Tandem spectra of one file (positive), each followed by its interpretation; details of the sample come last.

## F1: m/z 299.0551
91.0531 | 60
103.0533 | 81 [C8H7+ (loss of C8H4O6)]
123.0072 | 81
145.0286 | 163 [C9H5O2+ (loss of C7H6O4)]
147.0442 | 103 [C9H7O2+ (loss of C7H4O4)]
151.0025 | 119
153.0176 | 50 [C7H5O4+ (loss of C9H6O2)]
180.0060 | 90
181.0134 | 549 [C8H5O5+ (loss of C8H6O)]
182.0180 | 72
184.0525 | 47
185.0593 | 86 [C12H9O2+ (loss of C4H2O4)]
195.0413 | 91
213.0559 | 53
215.0702 | 48 [C13H11O3+ (loss of C3O3)]
223.0394 | 50
225.0548 | 79 [C14H9O3+ (loss of C2H2O3)]
226.0593 | 53
241.0527 | 110
243.0665 | 63
253.0487 | 197 [C15H9O4+ (loss of CH2O2)]
269.0445 | 132 [C15H9O5+ (loss of CH2O)]
271.0598 | 139 [C15H11O5+ (loss of CO)]
281.0441 | 93 [C16H9O5+ (loss of H2O)]
282.0522 | 999 [C16H10O5+•]
283.0557 | 209
297.0751 | 411
299.0546 | 783 [C16H11O6+ precursor]
Annotation: Likely formula C16H10O6 ([M+H]+, ion C16H11O6+). tR 5.2 min.
Candidates for C16H10O6 [M+H]+, with the chance of each: Irisone B, O=c1c(-c2ccccc2O)coc2cc3c(c(O)c12)OCO3, p=0.36; other, p=0.64

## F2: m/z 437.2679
95.0854 | 21
109.1003 | 27
149.0948 | 41
149.1330 | 21
159.1170 | 21
161.0962 | 25
162.0689 | 29
173.1325 | 34
175.1484 | 65 [C13H19+]
177.0910 | 101 [C11H13O2+]
177.1283 | 45
189.1643 | 30
190.0605 | 28
191.1863 | 32
205.0862 | 999 [C12H13O3+]
206.0894 | 195
207.0921 | 23
215.1787 | 53 [C16H23+]
233.1895 | 569 [C16H25O+]
234.1933 | 77
437.2652 | 63 [C28H37O4+ precursor]
Annotation: The ion is C28H37O4+. tR 7.0 min.

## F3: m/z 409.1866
118.0647 | 30
132.0795 | 25
144.0804 | 75 [C10H10N+]
146.0600 | 279 [C9H8NO+]
147.0638 | 30
159.0913 | 62 [C10H11N2+]
170.0593 | 35
188.0710 | 999 [C11H10NO2+]
189.0737 | 140
205.0973 | 146 [C11H13N2O2+]
206.0994 | 23
Annotation: The ion is C22H25N4O4+. Class: Indoles and derivatives. tR 0.9 min.
Candidates for C11H12N2O2 [2M+H]+, with the chance of each: Tryptophan, NC(Cc1c[nH]c2ccccc12)C(=O)O, p=0.30; other, p=0.70

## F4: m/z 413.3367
65.0693 | 42
81.0665 | 43
84.0814 | 135 [C5H10N+]
85.1021 | 46
95.0832 | 53
97.1022 | 40
109.1002 | 52 [C8H13+]
112.9989 | 489 [C3HN2O3+]
114.0065 | 56
126.0916 | 400 [C7H12NO+]
127.0952 | 59
130.0840 | 55
137.1315 | 60 [C10H17+]
138.1361 | 48
143.1153 | 71
144.1007 | 76
169.0270 | 426
170.0278 | 66
187.0339 | 68
189.1228 | 205 [C8H17N2O3+]
243.2301 | 91 [C15H31O2+ (loss of C8H14N2O2)]
251.1571 | 41
287.1959 | 64 [C14H27N2O4+ (loss of C9H18)]
295.1891 | 39
299.2576 | 999 [C18H35O3+ (loss of C5H10N2O)]
300.2599 | 177
350.8596 | 57
371.1607 | 70
Annotation: Likely formula C23H44N2O4 ([M+H]+, ion C23H45N2O4+). Class: Carboxylic acids and derivatives. tR 6.8 min.
Candidates for C23H44N2O4 [M+H]+, with the chance of each: CCCCCCCCCCCCCCC(=O)NCCCCC(NC(C)=O)C(=O)O (in silico), p=0.07; CCCCCCCCCCCCCCC(=O)NC(CCCCNC(C)=O)C(=O)O (in silico), p=0.06; 5-oxo-2-(pentadecanoylamino)-5-(propylamino)pentanoic acid, CCCCCCCCCCCCCCC(=O)NC(CCC(=O)NCCC)C(=O)O, p=0.03; other, p=0.84

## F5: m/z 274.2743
71.0994 | 14
78.0433 | 14
83.0835 | 15
88.0753 | 83 [C4H10NO+ (loss of C12H26O)]
90.0798 | 16
102.0915 | 50 [C5H12NO+ (loss of C11H24O)]
104.0673 | 20
106.0851 | 154 [C4H12NO2+ (loss of C12H24)]
106.1054 | 16
107.0877 | 24
118.9401 | 18
140.9233 | 14
143.0861 | 16
187.0807 | 20
197.9974 | 14
208.9621 | 16
212.2391 | 18
214.9256 | 14
229.9113 | 16
230.2479 | 59 [C14H32NO+ (loss of C2H4O)]
232.9334 | 16
245.9305 | 16
248.9396 | 23
252.9190 | 17
256.2633 | 214 [C16H34NO+ (loss of H2O)]
257.2660 | 39
271.9090 | 18
274.2739 | 999 [C16H36NO2+ precursor]
Annotation: Likely formula C16H35NO2 ([M+H]+, ion C16H36NO2+). tR 5.3 min.
Candidates, with the chance of each: Lauryldiethanolamine, CCCCCCCCCCCCN(CCO)CCO as [M+H]+, p=0.35; Palmitic acid, CCCCCCCCCCCCCCCC(=O)O as [M+NH4]+, p=0.26; other, p=0.39

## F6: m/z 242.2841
68.0731 | 72
79.0564 | 83
84.9604 | 93
94.0258 | 58
99.0511 | 83
99.9375 | 66
100.1118 | 300 [C6H14N+ (loss of C10H22)]
101.1154 | 72
112.9913 | 63
120.0766 | 86
128.1446 | 64
142.1596 | 644 [C9H20N+ (loss of C7H16)]
143.1611 | 266
147.1185 | 59
150.0116 | 58
153.0681 | 59
160.0548 | 61
171.9579 | 74
184.1098 | 59
184.2054 | 496 [C12H26N+ (loss of C4H10)]
186.2220 | 360 [C12H28N+ (loss of C4H8)]
187.2216 | 86
193.9151 | 59
195.9892 | 66
213.0219 | 67
230.9251 | 70
239.9474 | 83
242.2843 | 999 [C16H36N+ precursor]
Annotation: The ion is C16H36N+. Class: Organonitrogen compounds. tR 4.8 min.

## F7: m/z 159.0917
82.0645 | 64 [C5H8N+ (loss of C5H3N)]
89.0370 | 125
90.0450 | 104
94.0296 | 50
103.0555 | 222
105.0700 | 125 [C8H9+ (loss of C2H2N2)]
109.8521 | 61
113.9738 | 59
114.9825 | 53
115.0542 | 847 [C9H7+ (loss of CH4N2)]
116.0523 | 59
117.0571 | 877 [C8H7N+•]
118.0641 | 118 [C8H8N+ (loss of C2H3N)]
119.0488 | 50
119.0727 | 50
128.0527 | 56
129.9773 | 61
130.0653 | 999 [C9H8N+ (loss of CH3N)]
131.0714 | 249
132.0495 | 61
132.0802 | 340 [C9H10N+ (loss of HCN)]
140.0488 | 195
141.0542 | 90
142.0683 | 164
143.0671 | 97
144.0721 | 56
157.0771 | 76
159.0897 | 59 [C10H11N2+ precursor]
Annotation: Likely formula C10H10N2 ([M+H]+, ion C10H11N2+). Class: Indoles and derivatives. tR 0.9 min.
Candidates for C10H10N2 [M+H]+, with the chance of each: 1,2,3,4-tetrahydropyrrolo[2,3-b]indole, c1ccc2c3c([nH]c2c1)NCC3, p=0.39; 3-(aziridin-2-yl)-1H-indole, c1ccc2c(C3CN3)c[nH]c2c1, p=0.10; 2-(1H-indol-3-yl)ethanimine, N=CCc1c[nH]c2ccccc12, p=0.06; other, p=0.45

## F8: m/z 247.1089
98.0584 | 69
103.0531 | 83 [C8H7+ (loss of C5H8N2O3)]
110.0697 | 83
115.0544 | 192 [C9H7+ (loss of C4H8N2O3)]
117.0578 | 76
118.0640 | 479
119.0669 | 80
120.0806 | 156
130.0656 | 692 [C9H8N+ (loss of C4H7NO3)]
131.0473 | 71
132.0808 | 580 [C9H10N+ (loss of C4H5NO3)]
133.0850 | 109
142.0640 | 365 [C10H8N+ (loss of C3H7NO3)]
143.0732 | 168 [C10H9N+•]
144.0451 | 56 [C9H6NO+ (loss of C4H9NO2)]
144.0805 | 305 [C10H10N+ (loss of C3H5NO3)]
146.0602 | 997 [C9H8NO+ (loss of C4H7NO2)]
147.0646 | 134
153.0660 | 66
154.0735 | 223
158.0849 | 89
159.0921 | 999 [C10H11N2+ (loss of C3H4O3)]
160.0938 | 112
169.0752 | 79
170.0608 | 425 [C11H8NO+ (loss of C2H7NO2)]
188.0714 | 416 [C11H10NO2+ (loss of C2H5NO)]
189.0728 | 86
201.1023 | 81 [C12H13N2O+ (loss of CH2O2)]
Annotation: Tentative: N-Acetyltryptophan (C13H14N2O3, [M+H]+), CC(O)=NC(Cc1c[nH]c2ccccc12)C(=O)O, or a close isomer. Class: Organic acids and derivatives > Carboxylic acids and derivatives. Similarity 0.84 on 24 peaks. tR 3.3 min.

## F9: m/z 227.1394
84.0425 | 89
86.0591 | 486 [C4H8NO+ (loss of C7H11NO2)]
86.0957 | 93 [C5H12N+ (loss of C6H7NO3)]
104.9573 | 78
107.0470 | 90
108.0444 | 198 [C6H6NO+ (loss of C5H13NO2)]
114.0544 | 314 [C5H8NO2+ (loss of C6H11NO)]
114.0912 | 165 [C6H12NO+ (loss of C5H7NO2)]
115.0576 | 91
125.0705 | 999 [C6H9N2O+ (loss of C5H10O2)]
131.0176 | 84
136.1118 | 328 [C9H14N+ (loss of C2H5NO3)]
137.1136 | 115
138.9645 | 94
153.1014 | 304 [C8H13N2O+ (loss of C3H6O2)]
153.1410 | 80
154.1217 | 110 [C9H16NO+ (loss of C2H3NO2)]
158.0260 | 539
169.0671 | 80
170.0707 | 256
171.0715 | 107
181.0972 | 526 [C9H13N2O2+ (loss of C2H6O)]
184.9701 | 86
199.1453 | 135
200.1465 | 97
212.0375 | 810
213.0410 | 111
227.1401 | 684 [C11H19N2O3+ precursor]
Annotation: Likely formula C11H18N2O3 ([M+H]+, ion C11H19N2O3+). Class: Carboxylic acids and derivatives. tR 2.0 min.

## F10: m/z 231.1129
98.9869 | 75
100.0392 | 82
108.0436 | 168
115.0522 | 58
117.0597 | 85
118.0644 | 58 [C8H8N+ (loss of C5H7NO2)]
125.0700 | 162
130.0646 | 344 [C9H8N+ (loss of C4H7NO2)]
132.0855 | 71
141.0683 | 70
143.0733 | 679 [C10H9N+•]
144.0773 | 153
146.0571 | 68
154.0645 | 203 [C11H8N+ (loss of C2H7NO2)]
156.0803 | 245 [C11H10N+ (loss of C2H5NO2)]
157.0869 | 194
158.0263 | 203
158.0955 | 999 [C11H12N+ (loss of C2H3NO2)]
159.1004 | 61
167.0725 | 84
168.0809 | 429 [C12H10N+ (loss of CH5NO2)]
169.0836 | 117
170.0599 | 114
182.1037 | 58
189.0405 | 70
212.0378 | 409
213.0401 | 100
214.0325 | 87
Annotation: Tentative: Tetrahydroharman-3-carboxylic acid (C13H14N2O2, [M+H]+), CC1NC(C(=O)O)Cc2c1[nH]c1ccccc21, or a close isomer. Class: Alkaloids and derivatives / Harmala alkaloids. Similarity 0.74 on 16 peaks. tR 1.9 min.

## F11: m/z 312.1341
108.0424 | 113
125.0701 | 79 [C6H9N2O+ (loss of C11H9NO2)]
129.0704 | 186 [C10H9+ (loss of C7H9N3O3)]
130.0663 | 102
146.0600 | 326 [C9H8NO+ (loss of C8H10N2O2)]
154.0659 | 158 [C11H8N+ (loss of C6H10N2O3)]
156.0091 | 104
156.0805 | 763 [C11H10N+ (loss of C6H8N2O3)]
157.0854 | 82
167.0749 | 103
168.0802 | 133 [C12H10N+ (loss of C5H8N2O3)]
170.0986 | 104
173.0599 | 79 [C11H9O2+ (loss of C6H9N3O)]
180.0809 | 170 [C13H10N+ (loss of C4H8N2O3)]
182.0949 | 125
188.0685 | 294
194.0969 | 244 [C14H12N+ (loss of C3H6N2O3)]
195.0924 | 107 [C13H11N2+ (loss of C4H7NO3)]
206.1008 | 89
208.0814 | 87
209.1052 | 97
222.0914 | 209 [C15H12NO+ (loss of C2H6N2O2)]
223.0865 | 103 [C14H11N2O+ (loss of C3H7NO2)]
223.1211 | 83
241.0938 | 131
295.1070 | 999 [C17H15N2O3+ (loss of NH3)]
296.1097 | 226
312.1327 | 199 [C17H18N3O3+ precursor]
Annotation: The ion is C17H18N3O3+. tR 4.1 min.

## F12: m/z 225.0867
45.0378 | 46
91.0547 | 42 [C7H7+ (loss of C3H6N2O4)]
93.0528 | 46
95.0482 | 42 [C6H7O+ (loss of C4H6N2O3)]
95.0889 | 44
98.0740 | 46
106.0642 | 59 [C7H8N+ (loss of C3H5NO4)]
107.0481 | 102 [C7H7O+ (loss of C3H6N2O3)]
117.0558 | 59
119.0600 | 107 [C7H7N2+ (loss of C3H6O4)]
120.0660 | 73 [C4H10NO3+ (loss of C6H3NO)]
125.0693 | 62
130.0661 | 49
133.0755 | 999 [C8H9N2+ (loss of C2H4O4)]
134.0819 | 173
136.1430 | 46
137.0713 | 123 [C7H9N2O+ (loss of C3H4O3)]
138.9643 | 67
149.0961 | 62
154.0730 | 68
161.0712 | 61 [C9H9N2O+ (loss of CH2O2 + H2O)]
174.9862 | 64
179.0810 | 309 [C9H11N2O2+ (loss of CH2O2)]
180.0870 | 131
207.0778 | 175
208.0799 | 70
209.1280 | 45
210.0796 | 45
Annotation: Likely formula C10H12N2O4 ([M+H]+, ion C10H13N2O4+). tR 1.5 min.
Candidates for C10H12N2O4 [M+H]+, with the chance of each: 3-[5-(2-carboxyethyl)pyrazin-2-yl]propanoic acid, O=C(O)CCc1cnc(CCC(=O)O)cn1, p=0.21; other, p=0.79

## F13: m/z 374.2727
81.0681 | 67
82.9043 | 30
84.0431 | 33
87.0266 | 50 [C4H7S+]
95.0851 | 120 [C7H11+]
96.0839 | 29
102.0541 | 182 [C4H8NO2+]
104.0523 | 838 [C4H10NS+]
106.0476 | 87
109.1007 | 148 [C8H13+]
111.1184 | 26
123.1154 | 56
133.0317 | 999 [C5H9O2S+]
133.0558 | 40
134.0338 | 46
135.0279 | 59
137.1326 | 32
150.0592 | 658
150.0871 | 32
151.0629 | 42
152.0531 | 50 [C8H10NS+]
242.2441 | 25
250.2490 | 43
280.2635 | 243 [C18H34NO+ (loss of C2H6O2S)]
281.2687 | 46
326.2681 | 502 [C19H36NO3+ (loss of CH4S)]
327.2689 | 138
372.2460 | 89
Annotation: The ion is C20H40NO3S+. Class: Carboxylic acids and derivatives. tR 7.7 min.

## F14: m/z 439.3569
95.0851 | 367 [C7H11+]
105.0689 | 375 [C8H9+]
107.0855 | 234 [C8H11+]
109.1002 | 379 [C8H13+]
119.0878 | 291
121.1025 | 444
135.1161 | 484 [C10H15+]
137.1332 | 346 [C10H17+]
147.1162 | 337 [C11H15+]
149.1322 | 436 [C11H17+]
153.0888 | 352
163.1479 | 227 [C12H19+]
168.1093 | 180
175.1471 | 220 [C13H19+]
189.1653 | 492
190.1670 | 278
191.1796 | 844 [C14H23+]
201.1667 | 228
203.1800 | 999 [C15H23+]
204.1805 | 284
205.1961 | 555 [C15H25+]
213.1692 | 183
215.1791 | 360 [C16H23+]
217.1921 | 335
231.1721 | 188
249.1864 | 282
261.1835 | 364 [C17H25O2+ (loss of C13H22)]
393.3470 | 251
Annotation: The ion is C30H47O2+. Class: Prenol lipids. tR 7.9 min.

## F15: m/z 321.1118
84.9602 | 351
88.0388 | 217 [C3H6NO2+]
98.0241 | 138 [C4H4NO2+]
99.0068 | 157 [C4H3O3+]
102.0558 | 269 [C4H8NO2+]
104.0524 | 738 [C4H10NS+]
105.0519 | 136
107.0482 | 180 [C7H7O+]
120.0801 | 126 [C8H10N+]
124.0407 | 170
133.0316 | 949 [C5H9O2S+ (loss of C7H12N2O4)]
136.0362 | 130
136.0754 | 171 [C8H10NO+ (loss of C4H11NO5S)]
144.0641 | 473
150.0581 | 999 [C5H12NO2S+ (loss of C7H9NO4)]
154.0495 | 565 [C7H8NO3+ (loss of C5H13NO3S)]
156.0791 | 133
171.0780 | 669
172.0629 | 130 [C10H8N2O+•]
200.0559 | 271 [C8H10NO5+ (loss of C4H11NOS)]
211.1461 | 203
235.0763 | 213
253.0863 | 210 [C8H17N2O5S+ (loss of C4H4O)]
265.0847 | 203 [C9H17N2O5S+ (loss of C3H4O)]
271.0932 | 233 [C11H15N2O6+ (loss of CH6S)]
289.1075 | 214
299.0882 | 321
317.1028 | 197
Annotation: Likely formula C12H20N2O6S ([M+H]+, ion C12H21N2O6S+). Class: Carboxylic acids and derivatives. tR 1.6 min.

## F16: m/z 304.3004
91.0541 | 779 [C7H7+]
92.0579 | 59
212.2371 | 999 [C14H30N+ (loss of C7H8)]
213.2400 | 144
304.2992 | 722 [C21H38N+ precursor]
Annotation: [M]+ of C21H38N: Benzododecinium, CCCCCCCCCCCC[N+](C)(C)Cc1ccccc1, or an isomer much like it. Class: Benzene and substituted derivatives. tR 6.3 min.
Candidates for C21H38N [M]+, with the chance of each: Benzododecinium, CCCCCCCCCCCC[N+](C)(C)Cc1ccccc1, p=0.97; other, p=0.03

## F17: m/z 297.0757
96.0900 | 65
101.1235 | 59
116.0612 | 65
134.0844 | 77
140.9138 | 61
165.9863 | 59
170.0257 | 64
171.9866 | 70
180.0064 | 101
184.0483 | 146
188.0717 | 61
194.9067 | 60
210.1650 | 69
224.0509 | 65
225.0536 | 136 [C14H9O3+ (loss of C3H4O2)]
236.9116 | 63
244.9245 | 78
248.9442 | 65
253.0534 | 103
254.0594 | 91
263.9146 | 100
276.0484 | 74
278.0635 | 60
282.0513 | 999 [C16H10O5+•]
283.0555 | 330
283.3492 | 72
295.2048 | 93
297.0753 | 312 [C17H13O5+ precursor]
Annotation: The ion is C17H13O5+. tR 5.3 min.
Candidates for C17H14O6 [M+H-H2O]+, with the chance of each: Ermanin, COc1ccc(-c2oc3cc(O)cc(O)c3c(=O)c2OC)cc1, p=0.26; Jaranol, COc1cc(O)c2c(=O)c(OC)c(-c3ccc(O)cc3)oc2c1, p=0.08; other, p=0.66

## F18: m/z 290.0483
129.0733 | 32
132.0433 | 117 [C8H6NO+ (loss of C6H6O3S)]
133.0272 | 75
159.0443 | 48 [C10H7O2+ (loss of C4H5NO2S)]
160.0395 | 211 [C9H6NO2+ (loss of C5H6O2S)]
173.0445 | 43
182.0591 | 66 [C12H8NO+ (loss of C2H4O3S)]
183.0426 | 38
188.9998 | 53
191.0190 | 45
198.0548 | 55 [C12H8NO2+ (loss of C2H4O2S)]
199.0227 | 101
200.0207 | 38
203.0151 | 37
210.0551 | 161 [C13H8NO2+ (loss of CH4O2S)]
211.0627 | 197 [C13H9NO2+•]
212.0691 | 62 [C13H10NO2+ (loss of CH2O2S)]
215.0180 | 57
216.0116 | 888 [C11H6NO2S+ (loss of C3H6O2)]
217.0146 | 111
217.0424 | 42
218.0159 | 47
226.0347 | 58
227.0159 | 191 [C13H7O2S+ (loss of CH5NO2)]
228.0186 | 49
244.0432 | 999 [C13H10NO2S+ (loss of CH2O2)]
245.0473 | 207
290.0482 | 59 [C14H12NO4S+ precursor]
Annotation: Likely formula C14H11NO4S ([M+H]+, ion C14H12NO4S+). Class: Naphthalenes. tR 4.6 min.
Candidates for C14H11NO4S [M+H]+, with the chance of each: O=C1C2=C(SCCC(C(=O)O)N2)C(=O)c2ccccc21 (in silico), p=0.20; other, p=0.80

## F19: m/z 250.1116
107.0348 | 24
109.0494 | 30
119.0349 | 20
134.0461 | 518 [C5H4N5+ (loss of C6H12S)]
135.0485 | 41
140.0285 | 27
149.9987 | 37
152.0576 | 55
165.0228 | 235 [C6H5N4S+ (loss of C5H11N)]
167.0248 | 107 [C5H5N5S+•]
182.0496 | 999 [C6H8N5S+ (loss of C5H8)]
183.0522 | 97
184.0452 | 58
194.0490 | 114 [C7H8N5S+ (loss of C4H8)]
250.1122 | 32 [C11H16N5S+ precursor]
Annotation: Likely formula C11H15N5S ([M+H]+, ion C11H16N5S+). Class: Imidazopyrimidines. tR 4.5 min.
Candidates for C11H15N5S [M+H]+, with the chance of each: N-(3-methylbut-2-enyl)-2-methylsulfanyl-7H-purin-6-amine, CSc1nc(NCC=C(C)C)c2[nH]cnc2n1, p=0.34; other, p=0.66

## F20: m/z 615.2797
126.0536 | 47
129.0632 | 46
129.1010 | 203
138.0545 | 45 [C7H8NO2+]
150.0587 | 131 [C5H12NO2S+]
181.0976 | 51 [C9H13N2O2+]
183.1503 | 75
195.1097 | 85
200.0246 | 53
209.0926 | 114 [C10H13N2O3+]
213.1244 | 53 [C10H17N2O3+]
222.1242 | 88 [C11H16N3O2+]
223.1062 | 77
227.1085 | 53
233.1443 | 46
240.1340 | 185 [C11H18N3O3+]
247.1108 | 999
248.1147 | 129
249.1080 | 63
286.1412 | 84
327.1249 | 51
351.1659 | 191
358.1426 | 59
369.1784 | 276
370.1791 | 78
376.1548 | 59
466.2262 | 54
615.2777 | 223 [C26H43N6O9S+ precursor]
Annotation: Likely formula C26H42N6O9S ([M+H]+, ion C26H43N6O9S+). Class: Polypeptides. tR 1.5 min.
Candidates for C26H42N6O9S [M+H]+, with the chance of each: CSCCC(NC(=O)C1CCCN1C(=O)C(CCC(=O)O)NC(=O)C(CCCCN)NC(=O)C1CCC(=O)N1)C(=O)O (in silico), p=0.23; other, p=0.77

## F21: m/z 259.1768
84.0435 | 79 [C4H6NO+ (loss of C7H17N3O2)]
84.0787 | 126
85.0612 | 74
86.0946 | 82
97.0738 | 131
102.0903 | 123 [C5H12NO+ (loss of C6H11N3O2)]
112.0857 | 573
113.0711 | 78 [C5H9N2O+ (loss of C6H14N2O2)]
114.1017 | 180 [C5H12N3+ (loss of C6H11NO3)]
115.0856 | 263 [C5H11N2O+ (loss of C6H12N2O2)]
116.0700 | 554 [C5H10NO2+ (loss of C6H13N3O)]
130.0673 | 93
130.0960 | 666
139.0837 | 75
140.0697 | 104 [C7H10NO2+ (loss of C4H13N3O)]
141.0665 | 240 [C6H9N2O2+ (loss of C5H14N2O)]
156.1367 | 126
158.0926 | 999 [C6H12N3O2+ (loss of C5H11NO)]
159.0985 | 85
175.1191 | 734 [C6H15N4O2+ (loss of C5H8O)]
176.1208 | 145
181.1357 | 74
199.1426 | 116 [C10H19N2O2+ (loss of CH4N2O)]
200.1286 | 643 [C10H18NO3+ (loss of CH5N3)]
201.1307 | 74
217.1578 | 93
242.1517 | 156
259.1770 | 385 [C11H23N4O3+ precursor]
Annotation: The ion is C11H23N4O3+. Class: Carboxylic acids and derivatives. tR 0.7 min.

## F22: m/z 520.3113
95.0832 | 33
96.0434 | 308 [C5H6NO+]
97.0248 | 24
97.0472 | 24
98.0567 | 28
99.0431 | 32
101.0222 | 58
109.0250 | 87
123.1159 | 28
126.0550 | 351 [C6H8NO2+]
127.0565 | 47
144.0656 | 999 [C6H10NO3+]
145.0694 | 65
151.1459 | 32
162.0730 | 35
242.2462 | 114 [C15H32NO+]
243.2524 | 33
305.8924 | 22
308.2598 | 37
320.2580 | 450 [C20H34NO2+]
321.2605 | 118
350.2672 | 32
364.3732 | 21
368.2803 | 116 [C21H38NO4+ (loss of C4H8O6)]
369.2869 | 38
370.2910 | 29
386.2920 | 97 [C21H40NO5+ (loss of C4H6O5)]
387.2973 | 37
Annotation: Likely formula C25H45NO10 ([M+H]+, ion C25H46NO10+). tR 5.9 min.

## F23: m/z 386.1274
106.0649 | 104 [C7H8N+]
108.0447 | 46 [C6H6NO+]
133.0759 | 36
153.0753 | 40
156.0102 | 128
157.0473 | 88
185.0821 | 43 [C10H9N4+]
197.0797 | 30
202.0956 | 42
213.0800 | 29
214.0880 | 50
215.0925 | 146 [C11H11N4O+ (loss of C7H9NO2S)]
216.0968 | 60
229.1085 | 999 [C12H13N4O+ (loss of C6H7NO2S)]
230.1144 | 351
231.1230 | 391 [C12H15N4O+ (loss of C6H5NO2S)]
232.1245 | 29
245.1024 | 45 [C12H13N4O2+ (loss of C6H7NOS)]
293.0712 | 47 [C12H13N4O3S+ (loss of C6H7N)]
295.0591 | 36
303.1936 | 32
305.1268 | 43
306.1237 | 29
320.1534 | 50
321.1558 | 40
372.7963 | 29
384.3065 | 34
386.1292 | 380 [C18H20N5O3S+ precursor]
Annotation: Likely formula C18H19N5O3S ([M+H]+, ion C18H20N5O3S+). Class: Benzene and substituted derivatives. tR 5.4 min.
Candidates for C18H19N5O3S [M+H]+, with the chance of each: Nc1ccc(S(=O)(=O)Nc2nc3ccccc3nc2N2CCOCC2)cc1, p=0.11; other, p=0.89

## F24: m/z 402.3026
81.0718 | 210
87.0547 | 77
95.0861 | 221 [C7H11+]
97.1099 | 79
101.1215 | 86
102.0527 | 128
104.0531 | 694 [C4H10NS+]
105.0430 | 102
116.9968 | 102
123.1171 | 85 [C9H15+]
133.0311 | 727 [C5H9O2S+]
135.0262 | 103 [C8H7S+]
150.0583 | 999 [C5H12NO2S+]
165.1575 | 70
170.1094 | 73
178.0934 | 104
215.2007 | 76 [C13H27O2+ (loss of C9H17NOS)]
229.0680 | 79
273.1462 | 71
275.1936 | 89
284.2064 | 90
288.1039 | 72
299.1813 | 103
308.2930 | 265 [C20H38NO+ (loss of C2H6O2S)]
323.2771 | 80 [C21H39S+ (loss of CH5NO3)]
347.1938 | 98
354.3008 | 456 [C21H40NO3+ (loss of CH4S)]
355.3101 | 99
Annotation: Likely formula C22H43NO3S ([M+H]+, ion C22H44NO3S+). Class: Carboxylic acids and derivatives. tR 8.3 min.

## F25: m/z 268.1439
108.0452 | 38
130.0632 | 37
143.0384 | 39
144.0802 | 341 [C10H10N+ (loss of C6H8N2O)]
145.0808 | 51
155.0688 | 37
156.0786 | 56
167.0743 | 82
168.0802 | 107 [C12H10N+ (loss of C4H8N2O)]
169.0809 | 45
170.0952 | 221 [C12H12N+ (loss of C4H6N2O)]
171.0963 | 52
181.0852 | 40
182.0948 | 139
183.1027 | 41
194.0965 | 405 [C14H12N+ (loss of C2H6N2O)]
195.0960 | 58
196.1082 | 68
197.1065 | 140 [C13H13N2+ (loss of C3H5NO)]
211.0995 | 39
222.0911 | 111 [C15H12NO+ (loss of CH6N2)]
223.0906 | 76
223.1237 | 141 [C15H15N2+ (loss of CH3NO)]
224.1255 | 44
251.1181 | 999 [C16H15N2O+ (loss of NH3)]
252.1216 | 201
253.1197 | 39
268.1463 | 174 [C16H18N3O+ precursor]
Annotation: Likely formula C16H17N3O ([M+H]+, ion C16H18N3O+). tR 4.4 min.
Candidates for C16H17N3O [M+H]+, with the chance of each: NC(=O)C1=CN2CCc3c([nH]c4ccccc34)C2CC1 (in silico), p=0.15; other, p=0.85

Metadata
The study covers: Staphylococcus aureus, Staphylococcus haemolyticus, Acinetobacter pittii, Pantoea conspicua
MS platform: maXis
This injection: material: bacterial isolate extract; extract: 50% methanol; method: C18 reversed phase, positive mode, maXis Impact
Study: Metabolome vs Metagenome Project
